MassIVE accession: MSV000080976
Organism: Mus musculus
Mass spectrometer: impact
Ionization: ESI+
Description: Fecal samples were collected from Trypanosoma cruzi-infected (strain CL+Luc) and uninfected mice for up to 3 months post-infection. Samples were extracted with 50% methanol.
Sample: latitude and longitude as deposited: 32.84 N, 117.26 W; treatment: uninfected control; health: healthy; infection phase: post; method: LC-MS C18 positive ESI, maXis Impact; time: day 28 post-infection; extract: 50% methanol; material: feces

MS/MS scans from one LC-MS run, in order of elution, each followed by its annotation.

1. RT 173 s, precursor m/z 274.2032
256.194 999 C14H26NO3+ (loss of H2O)
274.204 788 C14H28NO4+ (precursor)
196.173 661 C12H22NO+ (loss of C2H6O3)
238.184 464
220.174 304
194.195 260
234.955 150
184.079 123
107.054 106
257.195 97
Identity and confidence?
Ion formula C14H28NO4+; adduct and structure open.

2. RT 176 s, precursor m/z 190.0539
162.059 999 C6H12NO2S+ (loss of CO)
144.049 677 C6H10NOS+ (loss of CH2O2)
116.054 513 C5H10NS+ (loss of C2H2O3)
134.065 425 C5H12NOS+ (loss of C2O2)
148.043 141 C5H10NO2S+ (loss of C2H2O)
89.045 93
163.063 81
92.054 76 C3H10NS+ (loss of C4H2O3)
106.071 65 C4H12NS+ (loss of C3O3)
117.060 57
Which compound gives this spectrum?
Ion C7H12NO3S+, likely [M+H]+ of C7H11NO3S; structure open. Likely class: Carboxylic acids and derivatives.
Candidates for C7H11NO3S [M+H]+, with the chance of each: CC(NC1CCSC1=O)C(=O)O (13%); something else (87%)

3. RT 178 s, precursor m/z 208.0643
162.059 999 C6H12NO2S+ (loss of CH2O2)
144.049 287 C6H10NOS+ (loss of CH2O2 + H2O)
134.065 173 C5H12NOS+ (loss of C2H2O3)
116.054 143 C5H10NS+ (loss of C2H4O4)
148.044 89 C5H10NO2S+ (loss of C2H4O2)
163.063 64
What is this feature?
Ion formula C7H14NO4S+; adduct and structure open. Likely class: Carboxylic acids and derivatives.

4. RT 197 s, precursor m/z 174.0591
128.054 999 C6H10NS+ (loss of CH2O2)
146.064 775 C6H12NOS+ (loss of CO)
132.049 362 C5H10NOS+ (loss of C2H2O)
129.051 151
118.069 93 C5H12NS+ (loss of C2O2)
104.055 92 C4H10NS+ (loss of C3H2O2)
147.068 77
105.050 67
91.060 60
Best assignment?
Ion formula probably C7H12NO2S+.
Candidates for C7H13NO3S [M+H-H2O]+, with the chance of each: N-acetyl-dl-methionine, CSCCC(NC(C)=O)C(=O)O (21%); something else (79%)

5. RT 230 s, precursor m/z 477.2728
187.148 999 C14H19+
120.086 416
116.076 303
263.143 296 C14H19N2O3+
215.143 269
188.151 113
264.147 57
86.102 50
142.128 47
216.145 41
Identity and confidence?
Ion C24H37N4O6+, likely [M+H]+ of C24H36N4O6; structure open.
Candidates for C24H36N4O6 [M+H]+, with the chance of each: CCC(C)C(NC(=O)C(N)C(C)O)C(=O)NC(Cc1ccccc1)C(=O)N1CCCC1C(=O)O (in silico) (13%); CC(C)CC(NC(=O)C(N)C(C)O)C(=O)NC(Cc1ccccc1)C(=O)N1CCCC1C(=O)O (in silico) (8%); something else (79%)

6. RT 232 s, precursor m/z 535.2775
245.153 999
263.142 673
132.070 571
116.076 463
120.086 444
273.147 349 C12H21N2O5+
225.163 304
253.158 186
246.157 151
86.102 124
What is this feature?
Ion C26H39N4O8+, likely [M+H]+ of C26H38N4O8; structure open. Likely class: Polypeptides.

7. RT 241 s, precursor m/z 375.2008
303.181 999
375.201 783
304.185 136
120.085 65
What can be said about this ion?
Ion C16H32NaO8+, likely [M+Na]+ of C16H32O8; structure open.
Candidates for C16H32O8 [M+Na]+, with the chance of each: CCCOCCOCCOCCOCCOCCOCCC(=O)O (10%); CC(C)OCCOCCOCCOCCOCCOCCC(=O)O (8%); something else (82%)

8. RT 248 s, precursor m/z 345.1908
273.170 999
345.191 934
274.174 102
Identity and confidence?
Ion C15H30NaO7+, likely [M+Na]+ of C15H30O7; structure open.
Candidates for C15H30O7 [M+Na]+, with the chance of each: CC(O)COC(C)COC(C)COC(C)COCCC(=O)O (22%); CC(O)COC(C)COC(C)COC(C)COC(C)C(=O)O (in silico) (12%); CCCCOCCOCCOCCOCCOCCC(=O)O (7%); something else (59%)

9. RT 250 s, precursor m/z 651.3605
359.199 999 C20H27N2O4+
534.222 843
387.193 815
282.137 655 C14H20NO5+
264.127 590
369.184 440 C21H25N2O4+
311.179 412
341.188 399 C20H25N2O3+
377.209 338 C20H29N2O5+
229.157 331 C11H21N2O3+
Which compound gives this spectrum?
Ion C32H51N4O10+, likely [M+H]+ of C32H50N4O10; structure open.
Candidates for C32H50N4O10 [M+H]+, with the chance of each: CC(C)CC(NC(=O)C(Cc1ccccc1)NCC(=O)C(O)C(O)C(O)CO)C(=O)NC(CC(C)C)C(=O)N1CCCC1C(=O)O (in silico) (18%); something else (82%)

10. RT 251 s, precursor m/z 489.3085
233.168 999
120.086 531
261.163 484 C15H21N2O2+
86.102 296
116.075 243
229.158 174
234.172 169
262.166 104
121.089 45
What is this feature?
Ion C26H41N4O5+, likely [M+H]+ of C26H40N4O5; structure open.

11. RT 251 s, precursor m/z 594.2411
478.264 999
335.240 733
460.253 609
462.267 371
479.269 290
208.068 285
126.026 252
336.244 220
353.250 191
227.146 187 C16H19O+
Annotation?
Ion formula C26H44NO10S2+; adduct and structure open.

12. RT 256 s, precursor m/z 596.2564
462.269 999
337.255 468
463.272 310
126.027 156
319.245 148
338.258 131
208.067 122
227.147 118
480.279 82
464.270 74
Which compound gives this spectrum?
Ion formula C26H46NO10S2+; adduct and structure open.

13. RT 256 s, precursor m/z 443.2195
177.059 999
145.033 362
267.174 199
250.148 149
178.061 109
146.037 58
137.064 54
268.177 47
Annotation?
Ion formula C24H31N2O6+; adduct and structure open.

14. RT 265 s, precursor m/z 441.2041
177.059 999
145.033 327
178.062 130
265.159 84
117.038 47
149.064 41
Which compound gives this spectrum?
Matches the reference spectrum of Diferuloyl putrescine. Formula C24H28N2O6, ion [M+H]+, structure COc1cc(C=CC(=O)NCCCCNC(=O)C=Cc2ccc(O)c(OC)c2)ccc1O.

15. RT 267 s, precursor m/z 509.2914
509.293 999 C23H45N2O8S+ (precursor)
384.278 810 C21H38NO5+
126.027 347
85.034 282
385.281 266
259.194 182 C14H27O4+
383.294 161 C21H39N2O4+
180.106 144 C7H18NO2S+
330.177 144 C16H28NO4S+
348.187 107 C16H30NO5S+
Annotation?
Ion C23H45N2O8S+, likely [M+H]+ of C23H44N2O8S; structure open. Likely class: Fatty Acyls.
Candidates for C23H44N2O8S [M+H]+, with the chance of each: C[N+](C)(C)CC(CC(=O)[O-])OC(=O)CCCCCCCCCCCCC(=O)NCCS(=O)(=O)O (in silico) (22%); something else (78%)

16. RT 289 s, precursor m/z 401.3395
401.340 999 C22H45N2O4+ (precursor)
366.303 960 C22H40NO3+ (loss of H2O + NH3)
383.330 719 C22H43N2O3+ (loss of H2O)
348.291 492 C22H38NO2+ (loss of 2 H2O + NH3)
72.087 392
331.213 363
384.320 331
95.091 280
365.317 242 C22H41N2O2+ (loss of 2 H2O)
367.305 239
What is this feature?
Ion C22H45N2O4+, likely [M+H]+ of C22H44N2O4; structure open.

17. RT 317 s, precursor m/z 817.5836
355.266 999 C24H35O2+
373.276 709 C24H37O3+
356.269 265
391.286 219 C24H39O4+
374.280 195
337.256 150 C24H33O+
159.121 66
392.292 63
Annotation?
Ion formula probably C48H81O10+.
Candidates for C24H40O5 [2M+H]+, with the chance of each: cholic acid, CC(CCC(=O)O)C1CCC2C3C(O)CC4CC(O)CCC4(C)C3CC(O)C12C (30%); something else (70%)

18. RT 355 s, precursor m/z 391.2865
309.261 999 C23H33+ (loss of CH6O4)
145.105 668
355.266 555 C24H35O2+ (loss of 2 H2O)
149.137 277
310.263 265
199.152 255
337.255 244 C24H33O+ (loss of 3 H2O)
215.183 235
213.167 201 C16H21+
201.167 198
Which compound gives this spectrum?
12-Ketolithocholic acid, C24H38O4, [M+H]+, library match (level 2). SMILES CC(CCC(=O)O)C1CCC2C3CCC4CC(O)CCC4(C)C3CC(=O)C12C

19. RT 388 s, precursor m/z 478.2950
337.277 999 C21H37O3+
184.077 649 C12H10NO+
306.282 622 C20H36NO+
338.278 407
475.289 319
149.100 313
104.113 302
475.792 295
125.005 199
307.288 199
What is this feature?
Ion formula C23H45NO7P+; adduct and structure open.

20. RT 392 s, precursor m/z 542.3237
483.250 999 C23H41NaO7P+ (loss of C3H9N)
104.112 419
484.253 288
542.326 205 C26H50NNaO7P+ (precursor)
146.986 160 C4H4O4P+
184.077 148 C12H10NO+
337.276 138
86.102 79
485.258 46
Annotation?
Ion C26H50NNaO7P+, likely [M+Na]+ of C26H50NO7P; structure open. Likely class: Glycerophospholipids.
